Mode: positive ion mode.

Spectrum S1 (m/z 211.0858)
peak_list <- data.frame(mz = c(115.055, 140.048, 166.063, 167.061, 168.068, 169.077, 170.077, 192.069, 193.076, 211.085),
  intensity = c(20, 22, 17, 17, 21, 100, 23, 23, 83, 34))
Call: C13H10N2O, seen as [M+H]+; assigned to 1-acetyl beta carboline, CC(=O)c1nccc2c1[nH]c1ccccc12. (p = 0.93). RT 28.0 min.
Ranked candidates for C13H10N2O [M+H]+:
- 93% 1-acetyl beta carboline, CC(=O)c1nccc2c1[nH]c1ccccc12
- 7% not listed
Peak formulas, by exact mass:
- 211.085 = precursor
- 193.076 = C13H9N2+
- 169.077 = C11H9N2+
- 167.061 = C11H7N2+
- 140.048 = C10H6N+
- 115.055 = C9H7+

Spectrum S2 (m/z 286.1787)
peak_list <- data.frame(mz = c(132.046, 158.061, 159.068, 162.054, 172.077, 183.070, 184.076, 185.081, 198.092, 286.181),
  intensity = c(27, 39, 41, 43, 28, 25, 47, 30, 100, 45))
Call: Level 3: C18H23NO2 | [M+H]+ | c1(CC=CCCCCC)c(C)c(O)c2ccccc2[n+]1[O-] or isomer. RT 28.8 min.
Peak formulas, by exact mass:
- 286.181 = precursor
- 198.092 = C13H12NO+
- 184.076 = C12H10NO+
- 172.077 = C11H10NO+
- 162.054 = C9H8NO2+
- 158.061 = C10H8NO+
- 132.046 = C8H6NO+

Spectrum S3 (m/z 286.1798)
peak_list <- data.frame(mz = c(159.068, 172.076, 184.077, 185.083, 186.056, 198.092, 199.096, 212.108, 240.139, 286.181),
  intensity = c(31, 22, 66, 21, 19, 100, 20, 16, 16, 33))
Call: C18H23NO2, [M+H]+, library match (level 2). SMILES CCCCCC=CCc1c(C)c(O)c2ccccc2[n+]1[O-] No standard was run, so an isomer is possible. RT 28.6 min.
Peak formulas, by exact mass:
- 286.181 = precursor
- 240.139 = C16H18NO+
- 212.108 = C14H14NO+
- 198.092 = C13H12NO+
- 186.056 = C11H8NO2+
- 184.077 = C12H10NO+
- 172.076 = C11H10NO+

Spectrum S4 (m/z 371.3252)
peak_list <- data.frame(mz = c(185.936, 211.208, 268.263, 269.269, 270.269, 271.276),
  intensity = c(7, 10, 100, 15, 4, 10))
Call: Composition C21H43N2O3+; not identified further. (p = 0.99). RT 28.0 min.
Peak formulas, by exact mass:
- 271.276 = C16H35N2O+
- 268.263 = C17H34NO+
- 211.208 = C14H27O+

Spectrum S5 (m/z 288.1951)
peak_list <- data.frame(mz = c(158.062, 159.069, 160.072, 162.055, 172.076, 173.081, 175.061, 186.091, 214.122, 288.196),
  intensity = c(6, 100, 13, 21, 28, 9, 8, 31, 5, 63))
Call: Composition C18H26NO2+; not identified further. Class: Quinolines and derivatives. (p = 1.00). RT 29.9 min.
Peak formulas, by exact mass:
- 288.196 = precursor
- 214.122 = C14H16NO+
- 186.091 = C12H12NO+
- 172.076 = C11H10NO+
- 162.055 = C9H8NO2+

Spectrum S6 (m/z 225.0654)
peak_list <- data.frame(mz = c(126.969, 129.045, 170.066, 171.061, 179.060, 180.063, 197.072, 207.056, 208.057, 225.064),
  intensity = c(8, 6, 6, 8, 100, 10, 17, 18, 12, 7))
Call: C13H8N2O2, seen as [M+H]+; assigned to phenazine-1-carboxylic acid, O=C(O)c1cccc2nc3ccccc3nc12. (p = 0.90). RT 26.2 min.
Ranked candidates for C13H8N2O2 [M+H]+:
- 90% phenazine-1-carboxylic acid, O=C(O)c1cccc2nc3ccccc3nc12
- 10% not listed
Peak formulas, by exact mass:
- 225.064 = precursor
- 207.056 = C13H7N2O+
- 197.072 = C12H9N2O+
- 179.060 = C12H7N2+
- 129.045 = C8H5N2+

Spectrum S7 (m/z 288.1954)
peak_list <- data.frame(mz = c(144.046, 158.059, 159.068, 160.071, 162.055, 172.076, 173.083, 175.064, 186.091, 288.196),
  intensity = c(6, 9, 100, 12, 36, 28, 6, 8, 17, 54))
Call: Composition C18H26NO2+; not identified further. (p = 1.00). RT 29.9 min.
Peak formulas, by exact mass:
- 288.196 = precursor
- 186.091 = C12H12NO+
- 172.076 = C11H10NO+
- 162.055 = C9H8NO2+
- 158.059 = C10H8NO+

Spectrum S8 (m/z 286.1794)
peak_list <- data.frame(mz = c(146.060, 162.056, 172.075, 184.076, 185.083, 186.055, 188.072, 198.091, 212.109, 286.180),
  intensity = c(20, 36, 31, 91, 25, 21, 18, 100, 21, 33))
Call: C18H23NO2, [M+H]+: CCCCCC=CCc1c(C)c(O)c2ccccc2[n+]1[O-] or an isomer (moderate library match). RT 28.4 min.
Peak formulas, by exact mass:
- 286.180 = precursor
- 212.109 = C14H14NO+
- 198.091 = C13H12NO+
- 188.072 = C11H10NO2+
- 186.055 = C11H8NO2+
- 184.076 = C12H10NO+
- 172.075 = C11H10NO+
- 162.056 = C9H8NO2+
- 146.060 = C9H8NO+

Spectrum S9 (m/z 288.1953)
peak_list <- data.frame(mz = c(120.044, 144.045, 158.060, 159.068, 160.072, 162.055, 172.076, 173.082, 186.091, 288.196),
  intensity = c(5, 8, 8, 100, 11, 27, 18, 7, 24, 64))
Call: Composition C18H26NO2+; not identified further. (p = 1.00). RT 29.8 min.
Peak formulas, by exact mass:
- 288.196 = precursor
- 186.091 = C12H12NO+
- 172.076 = C11H10NO+
- 162.055 = C9H8NO2+
- 158.060 = C10H8NO+
- 144.045 = C9H6NO+
- 120.044 = C7H6NO+

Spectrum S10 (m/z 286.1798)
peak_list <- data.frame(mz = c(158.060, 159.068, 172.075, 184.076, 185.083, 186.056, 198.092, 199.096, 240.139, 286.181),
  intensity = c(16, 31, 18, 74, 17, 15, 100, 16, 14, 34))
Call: [M+H]+ of C18H23NO2; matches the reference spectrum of CCCCCC=CCc1c(C)c(O)c2ccccc2[n+]1[O-]. RT 28.6 min.
Peak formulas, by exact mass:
- 286.181 = precursor
- 240.139 = C16H18NO+
- 198.092 = C13H12NO+
- 186.056 = C11H8NO2+
- 184.076 = C12H10NO+
- 172.075 = C11H10NO+
- 158.060 = C10H8NO+

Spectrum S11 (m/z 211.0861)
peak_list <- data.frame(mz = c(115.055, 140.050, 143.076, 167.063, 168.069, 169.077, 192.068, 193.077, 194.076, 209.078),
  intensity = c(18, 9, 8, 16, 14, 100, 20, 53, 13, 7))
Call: C13H10N2O, seen as [M+H]+; assigned to 1-acetyl beta carboline, CC(=O)c1nccc2c1[nH]c1ccccc12. (p = 0.92). RT 27.9 min.
Ranked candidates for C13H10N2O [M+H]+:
- 92% 1-acetyl beta carboline, CC(=O)c1nccc2c1[nH]c1ccccc12
- 8% not listed
Peak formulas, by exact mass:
- 193.077 = C13H9N2+
- 169.077 = C11H9N2+
- 140.050 = C10H6N+
- 115.055 = C9H7+

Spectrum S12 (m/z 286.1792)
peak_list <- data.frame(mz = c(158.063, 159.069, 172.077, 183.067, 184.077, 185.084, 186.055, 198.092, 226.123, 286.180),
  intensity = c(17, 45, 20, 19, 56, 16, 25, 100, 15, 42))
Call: Level 2: C18H23NO2 | [M+H]+ | CCCCCC=CCc1c(C)c(O)c2ccccc2[n+]1[O-]. RT 28.4 min.
Peak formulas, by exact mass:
- 286.180 = precursor
- 226.123 = C15H16NO+
- 198.092 = C13H12NO+
- 186.055 = C11H8NO2+
- 184.077 = C12H10NO+
- 172.077 = C11H10NO+

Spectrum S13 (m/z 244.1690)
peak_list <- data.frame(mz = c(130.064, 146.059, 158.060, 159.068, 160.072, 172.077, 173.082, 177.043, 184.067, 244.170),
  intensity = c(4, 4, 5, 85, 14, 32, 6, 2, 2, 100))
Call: C16H21NO, seen as [M+H]+; assigned to HHQ, CCCCCCCc1cc(=O)c2ccccc2[nH]1. (p = 0.98). RT 26.3 min.
Ranked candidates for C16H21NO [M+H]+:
- 98% HHQ, CCCCCCCc1cc(=O)c2ccccc2[nH]1
- 2% not listed
Peak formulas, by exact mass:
- 244.170 = precursor
- 172.077 = C11H10NO+
- 158.060 = C10H8NO+
- 146.059 = C9H8NO+
- 130.064 = C9H8N+

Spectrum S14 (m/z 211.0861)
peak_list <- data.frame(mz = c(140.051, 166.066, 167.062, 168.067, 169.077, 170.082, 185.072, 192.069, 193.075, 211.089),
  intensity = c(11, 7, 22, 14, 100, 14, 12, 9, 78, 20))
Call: Tentative: 1-acetyl beta carboline (C13H10N2O, [M+H]+), C(C)(=O)c1nccc2c1[nH]c1ccccc12, or a close isomer. RT 28.0 min.
Peak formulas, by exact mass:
- 211.089 = precursor
- 193.075 = C13H9N2+
- 185.072 = C11H9N2O+
- 169.077 = C11H9N2+
- 167.062 = C11H7N2+
- 166.066 = C12H8N+

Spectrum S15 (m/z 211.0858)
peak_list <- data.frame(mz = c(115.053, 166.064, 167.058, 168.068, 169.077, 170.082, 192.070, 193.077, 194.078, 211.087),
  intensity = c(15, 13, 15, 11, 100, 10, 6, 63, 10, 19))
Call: [M+H]+ of C13H10N2O. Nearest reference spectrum 1-acetyl beta carboline, CC(=O)c1nccc2c1[nH]c1ccccc12; the fit is partial, so an isomer is as likely. RT 28.0 min.
Peak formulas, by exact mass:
- 211.087 = precursor
- 193.077 = C13H9N2+
- 169.077 = C11H9N2+
- 166.064 = C12H8N+

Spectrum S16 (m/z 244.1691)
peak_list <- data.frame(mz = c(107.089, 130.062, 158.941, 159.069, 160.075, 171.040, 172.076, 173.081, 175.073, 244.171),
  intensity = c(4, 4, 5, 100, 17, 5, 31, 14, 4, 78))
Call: C16H21NO, seen as [M+H]+; assigned to HHQ, CCCCCCCc1cc(=O)c2ccccc2[nH]1. Class: Quinolines and derivatives. (p = 0.98). RT 26.3 min.
Ranked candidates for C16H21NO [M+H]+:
- 98% HHQ, CCCCCCCc1cc(=O)c2ccccc2[nH]1
- 2% not listed
Peak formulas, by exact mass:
- 244.171 = precursor
- 172.076 = C11H10NO+
- 160.075 = C10H10NO+

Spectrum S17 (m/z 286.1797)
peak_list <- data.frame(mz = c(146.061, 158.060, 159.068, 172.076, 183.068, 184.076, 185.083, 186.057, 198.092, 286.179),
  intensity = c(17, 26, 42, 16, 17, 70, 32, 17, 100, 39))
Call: C18H23NO2, [M+H]+, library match (level 2). SMILES CCCCCC=CCc1c(C)c(O)c2ccccc2[n+]1[O-]. RT 28.5 min.
Peak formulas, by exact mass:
- 286.179 = precursor
- 198.092 = C13H12NO+
- 184.076 = C12H10NO+
- 172.076 = C11H10NO+
- 158.060 = C10H8NO+
- 146.061 = C9H8NO+

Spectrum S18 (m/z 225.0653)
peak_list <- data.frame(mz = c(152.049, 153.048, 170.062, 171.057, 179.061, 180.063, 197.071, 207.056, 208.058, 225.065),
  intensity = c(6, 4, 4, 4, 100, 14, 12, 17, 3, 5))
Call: [M+H]+ of phenazine-1-carboxylic acid (C13H8N2O2); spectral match. O=C(O)c1cccc2nc3ccccc3nc12. RT 26.0 min.
Peak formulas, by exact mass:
- 225.065 = precursor
- 207.056 = C13H7N2O+
- 197.071 = C12H9N2O+
- 179.061 = C12H7N2+
- 170.062 = C11H8NO+
- 152.049 = C11H6N+

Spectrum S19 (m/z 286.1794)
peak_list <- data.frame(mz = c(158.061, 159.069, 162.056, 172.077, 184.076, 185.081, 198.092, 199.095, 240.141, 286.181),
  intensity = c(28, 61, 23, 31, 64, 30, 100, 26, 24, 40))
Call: C18H23NO2, [M+H]+: CCCCCC=CCc1c(C)c(O)c2ccccc2[n+]1[O-] or an isomer (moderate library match). RT 28.4 min.
Peak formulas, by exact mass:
- 286.181 = precursor
- 240.141 = C16H18NO+
- 198.092 = C13H12NO+
- 184.076 = C12H10NO+
- 172.077 = C11H10NO+
- 162.056 = C9H8NO2+
- 158.061 = C10H8NO+

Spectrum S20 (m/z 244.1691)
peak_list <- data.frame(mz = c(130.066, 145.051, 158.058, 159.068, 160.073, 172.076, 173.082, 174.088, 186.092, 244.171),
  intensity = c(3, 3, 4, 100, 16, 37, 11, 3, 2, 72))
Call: C16H21NO, seen as [M+H]+; assigned to HHQ, CCCCCCCc1cc(=O)c2ccccc2[nH]1. (p = 0.98). RT 26.3 min.
Ranked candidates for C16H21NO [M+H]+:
- 98% HHQ, CCCCCCCc1cc(=O)c2ccccc2[nH]1
- 2% not listed
Peak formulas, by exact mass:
- 244.171 = precursor
- 172.076 = C11H10NO+

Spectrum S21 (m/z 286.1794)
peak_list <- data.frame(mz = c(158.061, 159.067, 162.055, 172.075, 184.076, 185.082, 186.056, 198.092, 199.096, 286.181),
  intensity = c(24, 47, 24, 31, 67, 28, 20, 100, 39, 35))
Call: C18H23NO2, [M+H]+, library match (level 2). SMILES CCCCCC=CCc1c(C)c(O)c2ccccc2[n+]1[O-] Regioisomers cannot be ruled out by MS2. RT 28.6 min.
Peak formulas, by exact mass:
- 286.181 = precursor
- 198.092 = C13H12NO+
- 186.056 = C11H8NO2+
- 184.076 = C12H10NO+
- 172.075 = C11H10NO+
- 162.055 = C9H8NO2+
- 158.061 = C10H8NO+

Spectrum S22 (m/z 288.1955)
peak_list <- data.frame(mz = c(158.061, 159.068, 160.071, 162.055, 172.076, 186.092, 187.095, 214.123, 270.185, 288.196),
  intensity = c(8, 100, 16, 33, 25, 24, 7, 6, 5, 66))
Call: Composition C18H26NO2+; not identified further. Class: Quinolines and derivatives. (p = 1.00). RT 29.9 min.
Peak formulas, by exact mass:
- 288.196 = precursor
- 270.185 = C18H24NO+
- 214.123 = C14H16NO+
- 186.092 = C12H12NO+
- 172.076 = C11H10NO+
- 162.055 = C9H8NO2+
- 158.061 = C10H8NO+

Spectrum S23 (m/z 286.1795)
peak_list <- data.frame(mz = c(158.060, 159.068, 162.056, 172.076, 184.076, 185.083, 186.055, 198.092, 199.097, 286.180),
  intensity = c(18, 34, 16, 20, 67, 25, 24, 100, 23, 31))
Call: C18H23NO2, [M+H]+, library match (level 2). SMILES CCCCCC=CCc1c(C)c(O)c2ccccc2[n+]1[O-] Stereochemistry is not determined. RT 28.6 min.
Peak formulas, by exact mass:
- 286.180 = precursor
- 198.092 = C13H12NO+
- 186.055 = C11H8NO2+
- 184.076 = C12H10NO+
- 172.076 = C11H10NO+
- 162.056 = C9H8NO2+
- 158.060 = C10H8NO+

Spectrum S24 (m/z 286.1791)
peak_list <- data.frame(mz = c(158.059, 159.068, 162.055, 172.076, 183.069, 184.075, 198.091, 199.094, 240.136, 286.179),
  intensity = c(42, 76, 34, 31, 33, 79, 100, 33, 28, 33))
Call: C18H23NO2, [M+H]+: CCCCCC=CCc1c(C)c(O)c2ccccc2[n+]1[O-] or an isomer (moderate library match). RT 28.8 min.
Peak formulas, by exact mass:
- 286.179 = precursor
- 240.136 = C16H18NO+
- 198.091 = C13H12NO+
- 184.075 = C12H10NO+
- 172.076 = C11H10NO+
- 162.055 = C9H8NO2+
- 158.059 = C10H8NO+

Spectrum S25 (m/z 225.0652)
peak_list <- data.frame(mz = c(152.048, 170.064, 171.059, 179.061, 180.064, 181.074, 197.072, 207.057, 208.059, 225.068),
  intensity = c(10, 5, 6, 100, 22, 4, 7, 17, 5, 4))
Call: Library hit: phenazine-1-carboxylic acid; C13H8N2O2; [M+H]+; O=C(O)c1cccc2nc3ccccc3nc12. A positional isomer or stereoisomer could give the same spectrum. RT 26.2 min.
Peak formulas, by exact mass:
- 225.068 = precursor
- 207.057 = C13H7N2O+
- 197.072 = C12H9N2O+
- 179.061 = C12H7N2+

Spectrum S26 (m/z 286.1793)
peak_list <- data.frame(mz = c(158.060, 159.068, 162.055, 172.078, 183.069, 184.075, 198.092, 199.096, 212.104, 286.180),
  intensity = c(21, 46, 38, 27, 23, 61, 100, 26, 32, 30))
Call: Level 3: C18H23NO2 | [M+H]+ | CCCCCC=CCc1c(C)c(O)c2ccccc2[n+]1[O-] or isomer. RT 28.9 min.
Peak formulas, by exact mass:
- 286.180 = precursor
- 198.092 = C13H12NO+
- 184.075 = C12H10NO+
- 162.055 = C9H8NO2+
- 158.060 = C10H8NO+

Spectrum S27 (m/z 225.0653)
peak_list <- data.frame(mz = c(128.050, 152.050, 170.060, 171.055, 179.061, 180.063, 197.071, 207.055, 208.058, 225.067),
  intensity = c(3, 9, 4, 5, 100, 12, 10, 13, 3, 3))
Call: C13H8N2O2, seen as [M+H]+. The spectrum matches phenazine-1-carboxylic acid, O=C(O)c1cccc2nc3ccccc3nc12 (MSI level 2). RT 26.1 min.
Peak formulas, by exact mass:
- 225.067 = precursor
- 207.055 = C13H7N2O+
- 197.071 = C12H9N2O+
- 179.061 = C12H7N2+
- 171.055 = C10H7N2O+
- 170.060 = C11H8NO+
- 152.050 = C11H6N+
- 128.050 = C9H6N+

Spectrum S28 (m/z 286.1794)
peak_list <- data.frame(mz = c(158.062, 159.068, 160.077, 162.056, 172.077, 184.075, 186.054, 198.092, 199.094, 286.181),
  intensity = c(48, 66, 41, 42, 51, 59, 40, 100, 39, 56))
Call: Level 3: C18H23NO2 | [M+H]+ | CCCCCC=CCc1c(C)c(O)c2ccccc2[n+]1[O-] or isomer. RT 28.8 min.
Peak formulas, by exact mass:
- 286.181 = precursor
- 198.092 = C13H12NO+
- 186.054 = C11H8NO2+
- 184.075 = C12H10NO+
- 172.077 = C11H10NO+
- 162.056 = C9H8NO2+
- 160.077 = C10H10NO+
- 158.062 = C10H8NO+

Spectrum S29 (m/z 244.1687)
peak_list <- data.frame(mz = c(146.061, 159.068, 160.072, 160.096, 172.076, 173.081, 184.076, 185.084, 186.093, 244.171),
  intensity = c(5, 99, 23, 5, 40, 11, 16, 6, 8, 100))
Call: C16H21NO, seen as [M+H]+; assigned to HHQ, CCCCCCCc1cc(=O)c2ccccc2[nH]1. (p = 0.97). RT 26.1 min.
Ranked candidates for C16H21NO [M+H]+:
- 97% HHQ, CCCCCCCc1cc(=O)c2ccccc2[nH]1
- 3% not listed
Peak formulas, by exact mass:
- 244.171 = precursor
- 186.093 = C12H12NO+
- 172.076 = C11H10NO+
- 146.061 = C9H8NO+

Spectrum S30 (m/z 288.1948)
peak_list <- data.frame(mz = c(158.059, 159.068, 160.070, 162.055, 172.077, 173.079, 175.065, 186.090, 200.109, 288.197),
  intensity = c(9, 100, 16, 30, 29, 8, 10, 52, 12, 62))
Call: Composition C18H26NO2+; not identified further. (p = 1.00). RT 29.7 min.
Peak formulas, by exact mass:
- 288.197 = precursor
- 200.109 = C13H14NO+
- 172.077 = C11H10NO+
- 162.055 = C9H8NO2+
- 158.059 = C10H8NO+

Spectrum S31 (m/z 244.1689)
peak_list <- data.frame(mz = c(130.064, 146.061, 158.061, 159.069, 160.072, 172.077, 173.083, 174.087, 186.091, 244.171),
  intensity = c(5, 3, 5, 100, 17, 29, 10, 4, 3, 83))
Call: C16H21NO, seen as [M+H]+; assigned to HHQ, CCCCCCCc1cc(=O)c2ccccc2[nH]1. (p = 0.99). RT 26.2 min.
Ranked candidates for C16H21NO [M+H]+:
- 99% HHQ, CCCCCCCc1cc(=O)c2ccccc2[nH]1
- 1% not listed
Peak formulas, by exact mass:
- 244.171 = precursor
- 172.077 = C11H10NO+
- 158.061 = C10H8NO+
- 130.064 = C9H8N+

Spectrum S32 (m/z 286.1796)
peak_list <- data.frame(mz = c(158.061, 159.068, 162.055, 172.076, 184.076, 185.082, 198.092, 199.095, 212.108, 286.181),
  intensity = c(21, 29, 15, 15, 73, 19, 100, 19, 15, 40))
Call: [M+H]+ of C18H23NO2; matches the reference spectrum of CCCCCC=CCc1c(C)c(O)c2ccccc2[n+]1[O-]. No standard was run, so an isomer is possible. RT 28.5 min.
Peak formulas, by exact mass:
- 286.181 = precursor
- 212.108 = C14H14NO+
- 198.092 = C13H12NO+
- 184.076 = C12H10NO+
- 172.076 = C11H10NO+
- 162.055 = C9H8NO2+
- 158.061 = C10H8NO+

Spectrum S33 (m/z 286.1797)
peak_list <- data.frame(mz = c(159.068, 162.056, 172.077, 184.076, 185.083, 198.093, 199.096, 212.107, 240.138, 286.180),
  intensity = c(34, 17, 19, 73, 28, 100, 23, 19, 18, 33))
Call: [M+H]+ of C18H23NO2; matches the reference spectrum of CCCCCC=CCc1c(C)c(O)c2ccccc2[n+]1[O-]. RT 28.5 min.
Peak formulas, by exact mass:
- 286.180 = precursor
- 240.138 = C16H18NO+
- 212.107 = C14H14NO+
- 198.093 = C13H12NO+
- 184.076 = C12H10NO+
- 172.077 = C11H10NO+
- 162.056 = C9H8NO2+

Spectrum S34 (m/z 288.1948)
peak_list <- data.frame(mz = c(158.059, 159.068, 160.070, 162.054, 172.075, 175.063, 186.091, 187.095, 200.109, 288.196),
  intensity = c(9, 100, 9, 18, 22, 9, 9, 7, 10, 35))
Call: Composition C18H26NO2+; not identified further. (p = 1.00). RT 29.7 min.
Peak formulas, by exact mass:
- 288.196 = precursor
- 200.109 = C13H14NO+
- 186.091 = C12H12NO+
- 172.075 = C11H10NO+
- 162.054 = C9H8NO2+
- 158.059 = C10H8NO+

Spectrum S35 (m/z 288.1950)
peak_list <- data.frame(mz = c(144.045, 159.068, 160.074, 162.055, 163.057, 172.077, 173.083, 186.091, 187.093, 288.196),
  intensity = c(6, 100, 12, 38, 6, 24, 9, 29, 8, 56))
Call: Composition C18H26NO2+; not identified further. (p = 1.00). RT 29.8 min.
Peak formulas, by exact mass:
- 288.196 = precursor
- 186.091 = C12H12NO+
- 172.077 = C11H10NO+
- 162.055 = C9H8NO2+
- 144.045 = C9H6NO+

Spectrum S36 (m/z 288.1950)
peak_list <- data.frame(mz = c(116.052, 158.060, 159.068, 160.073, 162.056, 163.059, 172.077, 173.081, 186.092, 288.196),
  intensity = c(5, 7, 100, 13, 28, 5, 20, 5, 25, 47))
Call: Composition C18H26NO2+; not identified further. (p = 1.00). RT 29.8 min.
Peak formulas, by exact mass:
- 288.196 = precursor
- 186.092 = C12H12NO+
- 172.077 = C11H10NO+
- 162.056 = C9H8NO2+
- 158.060 = C10H8NO+

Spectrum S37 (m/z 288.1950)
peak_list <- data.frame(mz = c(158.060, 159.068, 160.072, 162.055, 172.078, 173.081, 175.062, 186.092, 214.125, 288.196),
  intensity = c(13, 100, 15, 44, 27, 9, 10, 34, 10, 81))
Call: Composition C18H26NO2+; not identified further. Class: Quinolines and derivatives. (p = 1.00). RT 29.7 min.
Peak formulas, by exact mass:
- 288.196 = precursor
- 214.125 = C14H16NO+
- 186.092 = C12H12NO+
- 162.055 = C9H8NO2+
- 158.060 = C10H8NO+

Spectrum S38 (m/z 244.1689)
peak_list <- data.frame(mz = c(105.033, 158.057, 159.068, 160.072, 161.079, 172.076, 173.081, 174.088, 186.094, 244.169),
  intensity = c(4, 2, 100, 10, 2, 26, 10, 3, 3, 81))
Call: C16H21NO, seen as [M+H]+; assigned to HHQ, CCCCCCCc1cc(=O)c2ccccc2[nH]1. (p = 0.98). RT 26.2 min.
Ranked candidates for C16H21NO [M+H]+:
- 98% HHQ, CCCCCCCc1cc(=O)c2ccccc2[nH]1
- 2% not listed
Peak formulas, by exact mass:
- 244.169 = precursor
- 172.076 = C11H10NO+

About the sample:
Species: Pseudomonas aeruginosa
Mass spectrometer: maXis
Preparation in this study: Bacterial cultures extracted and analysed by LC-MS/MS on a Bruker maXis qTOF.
Genotype: phzF2 transposon insertion mutant
Strain: PAO1 phzF2 transposon mutant
Title: Paeruginosa PAO1 - PhzF2 metabolomics
